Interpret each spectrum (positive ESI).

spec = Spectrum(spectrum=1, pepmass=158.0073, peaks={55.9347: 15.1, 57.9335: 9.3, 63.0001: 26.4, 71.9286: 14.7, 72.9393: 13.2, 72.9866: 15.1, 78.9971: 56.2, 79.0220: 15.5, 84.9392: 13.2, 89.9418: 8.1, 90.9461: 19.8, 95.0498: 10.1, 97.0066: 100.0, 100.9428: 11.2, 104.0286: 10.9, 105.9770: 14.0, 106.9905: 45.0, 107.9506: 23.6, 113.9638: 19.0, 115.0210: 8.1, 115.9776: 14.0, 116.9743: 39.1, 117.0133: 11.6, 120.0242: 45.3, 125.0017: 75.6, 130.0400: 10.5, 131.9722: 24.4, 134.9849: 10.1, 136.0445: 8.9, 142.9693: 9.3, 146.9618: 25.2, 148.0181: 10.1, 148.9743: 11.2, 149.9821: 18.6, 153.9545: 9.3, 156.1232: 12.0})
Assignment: No confident match or formula. RT = 18 s

spec = Spectrum(spectrum=2, charge="1+", pepmass=261.1273, peaks={70.0646: (32.9, "C4H8N+"), 77.0378: 2.0, 91.0543: (41.1, "C7H7+"), 92.0579: 4.3, 95.0482: 2.6, 96.0444: 2.2, 98.0591: (6.1, "C5H8NO+"), 105.0447: (6.9, "C6H5N2+"), 107.0489: (100.0, "C7H7O+"), 108.0530: 5.1, 113.0703: 2.9, 114.0548: 2.7, 118.0666: 2.2, 119.0485: (8.8, "C8H7O+"), 120.0810: (6.0, "C8H10N+"), 121.0821: 1.6, 130.0650: (5.6, "C9H8N+"), 136.0757: (66.0, "C8H10NO+"), 137.0752: 3.5, 146.0588: 1.9, 147.0423: 6.7, 153.0666: 3.1, 154.0736: (15.3, "C7H10N2O2+•"), 155.0811: (17.7, "C7H11N2O2+"), 156.0825: 2.8, 157.0739: 3.3, 158.0600: 2.1, 164.0712: 4.0, 175.0862: (15.2, "C10H11N2O+ (loss of C4H6O2)"), 176.0914: 2.8, 188.1077: 3.4, 197.1263: 1.7, 203.0802: (27.1, "C11H11N2O2+ (loss of C3H6O)"), 233.1274: (6.3, "C13H17N2O2+ (loss of CO)"), 234.1303: 2.0, 245.0918: (24.5, "C13H13N2O3+ (loss of CH4)")})
Assignment: The ion is C14H17N2O3+. Likely class: Carboxylic acids and derivatives. Possibly formed in the source. RT = 79 s

spec = Spectrum(spectrum=3, charge="1+", pepmass=211.1459, peaks={69.0698: 4.4, 70.0649: (60.4, "C4H8N+"), 72.0455: 2.8, 86.0962: (9.6, "C5H12N+"), 90.9045: 4.2, 97.0371: 5.8, 98.0601: (20.9, "C5H8NO+"), 101.0178: 2.9, 114.0930: 4.7, 115.0531: 4.4, 120.0313: 2.9, 126.9243: 2.8, 127.0868: (4.5, "C6H11N2O+ (loss of C5H8O)"), 129.9319: 4.8, 133.9674: 2.8, 136.1128: 2.8, 138.1276: (17.3, "C9H16N+ (loss of C2H3NO2)"), 150.9315: 3.5, 151.9402: 4.1, 154.0756: 10.1, 155.0777: 7.4, 155.1538: (14.2, "C9H19N2+ (loss of C2O2)"), 160.9898: 3.2, 163.0415: 3.2, 167.1547: (4.9, "C10H19N2+ (loss of CO2)"), 168.0678: 4.6, 183.1475: (19.3, "C10H19N2O+ (loss of CO)"), 184.1524: 2.8, 185.1593: 2.8, 186.9279: 5.9, 193.1398: 2.9, 193.9566: 3.6, 196.9203: 3.6, 198.0742: 3.1, 204.9381: 3.1, 211.1432: (100.0, "C11H19N2O2+ precursor")})
Assignment: Formula C11H18N2O2, ion [M+H]+. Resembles Cyclo(proline-leucine) (CC(C)CC1NC(=O)C2CCCN2C1=O) but not peak for peak; possibly an isomer. (Organic acids and derivatives / Carboxylic acids and derivatives). RT = 17 s

spec = Spectrum(spectrum=4, charge="1+", pepmass=211.1453, peaks={69.0689: 5.7, 70.0655: (55.3, "C4H8N+"), 71.0692: 5.7, 84.9595: 3.2, 86.0961: (29.1, "C5H12N+"), 87.0444: 3.4, 90.9011: 7.1, 90.9473: 8.3, 92.0577: 3.3, 97.0387: 4.2, 98.0599: (34.6, "C5H8NO+"), 104.9574: 3.3, 108.9577: 3.7, 114.0898: 4.1, 115.0891: 3.0, 115.9589: 3.6, 121.0781: 4.0, 124.0404: 3.2, 130.9989: 3.7, 135.1164: 5.7, 138.1267: (22.0, "C9H16N+ (loss of C2H3NO2)"), 153.0634: 4.5, 154.0754: 14.5, 155.1550: (13.7, "C9H19N2+ (loss of C2O2)"), 165.9862: 3.5, 168.9151: 4.2, 169.0726: 5.0, 176.9795: 4.6, 179.0679: 3.1, 183.1487: (25.6, "C10H19N2O+ (loss of CO)"), 186.0049: 3.1, 186.9256: 5.3, 194.1156: 4.2, 197.1278: 3.3, 209.1273: 4.0, 211.1433: (100.0, "C11H19N2O2+ precursor")})
Assignment: Level 3: C11H18N2O2 | [M+H]+ | Cyclo(proline-leucine) or isomer | C1CC2C(=O)NC(CC(C)C)C(=O)N2C1. (Organic acids and derivatives / Carboxylic acids and derivatives). RT = 25 s

spec = Spectrum(spectrum=5, charge="1+", pepmass=225.1267, peaks={55.0540: (5.7, "C4H7+"), 56.9415: 5.7, 70.0644: (70.4, "C4H8N+"), 72.9369: 4.3, 82.0645: (6.5, "C5H8N+"), 84.0430: 9.8, 91.0527: 5.5, 93.0704: (8.9, "C7H9+"), 95.0846: (4.2, "C7H11+"), 97.9697: 6.4, 98.0605: (14.5, "C5H8NO+"), 99.0414: 5.0, 100.0749: (16.1, "C5H10NO+"), 105.0442: (8.3, "C6H5N2+"), 109.1021: 4.0, 110.0605: (6.1, "C6H8NO+"), 113.9642: 7.6, 118.0633: 7.5, 119.0509: 4.3, 121.0649: (8.1, "C8H9O+"), 125.0723: 5.2, 131.9748: 6.2, 132.9615: 4.8, 134.9555: 9.0, 136.0749: (7.1, "C8H10NO+ (loss of C3H7NO2)"), 138.9949: 3.8, 151.1109: 3.7, 167.0825: 5.4, 179.1172: (100.0, "C10H15N2O+ (loss of CH2O2)"), 180.1036: 5.9, 180.1221: 7.0, 181.1322: (8.9, "C10H17N2O+ (loss of CO2)"), 207.0745: 6.1, 207.1142: 10.2, 208.0991: 4.6, 225.1245: (79.6, "C11H17N2O3+ precursor")})
Assignment: Likely formula C11H16N2O3 ([M+H]+, ion C11H17N2O3+). RT = 78 s

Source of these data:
Source: Stachybotrys
Mass spectrometer: Xevo G2 Q-Tof
Title: Stachybotrys at
